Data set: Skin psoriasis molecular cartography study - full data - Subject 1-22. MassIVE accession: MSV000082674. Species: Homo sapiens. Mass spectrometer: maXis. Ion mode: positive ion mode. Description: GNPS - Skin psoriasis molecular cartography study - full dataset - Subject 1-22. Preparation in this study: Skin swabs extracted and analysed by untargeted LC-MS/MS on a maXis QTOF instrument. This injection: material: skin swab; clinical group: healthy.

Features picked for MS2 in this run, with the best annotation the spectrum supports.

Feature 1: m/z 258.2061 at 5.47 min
258.2059	100	C14H28NO3+ precursor
240.1940	5	C14H26NO2+
184.1770	13
183.1742	69	C12H23O+
165.1648	8	C12H21+
123.1171	4	C9H15+
109.0998	9
97.1007	5	C7H13+
95.0860	12	C7H11+
76.0396	76	C2H6NO2+
ID: N-Lauroylglycine, CCCCCCCCCCCC(=O)NCC(=O)O or a close isomer (C14H27NO3, [M+H]+). Class: Carboxylic acids and derivatives. Confidence 0.90.
Structure candidates for C14H27NO3 [M+H]+, most likely first: 0.90 N-Lauroylglycine, CCCCCCCCCCCC(=O)NCC(=O)O; 0.10 not listed

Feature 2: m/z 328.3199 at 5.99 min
328.3210	9	C20H42NO2+ precursor
311.3141	19
310.3115	100	C20H40NO+
293.3019	7
292.3034	6
280.3013	13	C19H38N+
201.0778	7
168.0349	7
157.1051	6
95.0887	6
ID: Composition C20H42NO2+; not identified further. Confidence 0.98.
Structure candidates for C20H41NO2 [M+H]+, most likely first: 0.13 N,N-Dimethylsphingosine, CCCCCCCCCCCCCC=CC(O)C(CO)N(C)C; 0.05 2-(methylamino)nonadec-4-ene-1,3-diol, CCCCCCCCCCCCCCC=CC(O)C(CO)NC; 0.82 not listed

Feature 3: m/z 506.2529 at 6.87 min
490.2229	14	C29H32NO6+
489.2249	50	C30H33O6+
370.1600	6
369.1732	17	C25H23NO2+•
250.1190	9
249.1156	21	C17H15NO+•
209.1284	6
106.0735	10
105.0706	100	C8H9+
103.0578	9
ID: Composition C30H36NO6+; not identified further. Confidence 0.93.

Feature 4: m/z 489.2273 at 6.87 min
489.2276	26	C30H33O6+ precursor
487.3614	37
473.3288	11
427.3658	11
249.1060	10
179.0882	12
119.0483	20	C8H7O+
106.0703	20
105.0707	100	C8H9+
99.0429	11	C5H7O2+
ID: Composition C30H33O6+; not identified further. This ion alone may not settle the call. Confidence 0.91.

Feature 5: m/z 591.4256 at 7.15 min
589.3672	4
430.3837	8
429.3753	20	C29H49O2+
412.3676	43	C29H48O+•
411.3608	100	C29H47O+
206.0867	4
155.1081	5
ID: Ion C35H59O7+, likely [M+H]+ of C35H58O7; structure open. Confidence 0.91.
Structure candidates for C35H58O7 [M+H]+, most likely first: 0.47 CCC(CCC(C)C1CCC2C3C(=O)C=C4CC(OC5OC(CO)C(O)C(O)C5O)CCC4(C)C3CCC12C)C(C)C; 0.53 not listed

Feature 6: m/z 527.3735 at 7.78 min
468.3525	14
467.3509	100	C31H47O3+
449.3442	22	C31H45O2+
407.3375	20
357.2411	12	C23H33O3+
329.2503	24
201.1599	15
187.1483	44	C14H19+
151.1113	21	C10H15O+
95.0852	14	C7H11+
ID: Composition C33H51O5+; not identified further. Class: Prenol lipids. Confidence 0.91.
Structure candidates for C33H50O5 [M+H]+, most likely first: 0.16 COC(=O)C12CCC(C)(C)CC1C1C(=O)C=C3C4(C)CCC(OC(C)=O)C(C)(C)C4CCC3(C)C1(C)CC2; 0.84 not listed

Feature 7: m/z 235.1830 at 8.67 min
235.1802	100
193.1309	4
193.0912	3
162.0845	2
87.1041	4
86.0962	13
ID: No confident match or formula.

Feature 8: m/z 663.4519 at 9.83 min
663.4492	100	C42H64O4P+ precursor
607.3895	49	C38H56O4P+
552.3282	16
551.3262	45	C34H48O4P+
496.2655	27
495.2625	54	C30H40O4P+
440.2104	34	C26H33O4P+•
439.1999	50	C26H32O4P+
383.1411	34	C22H24O4P+
327.0815	30
ID: Tentative: Tris(2,4-di-tert-butylphenyl)phosphate (C42H63O4P, [M+H]+), c1(C(C)(C)C)ccc(OP(=O)(Oc2ccc(C(C)(C)C)cc2C(C)(C)C)Oc2ccc(C(C)(C)C)cc2C(C)(C)C)c(C(C)(C)C)c1, or a close isomer. Compound class: Organic acids and derivatives / Organic phosphoric acids and derivatives.
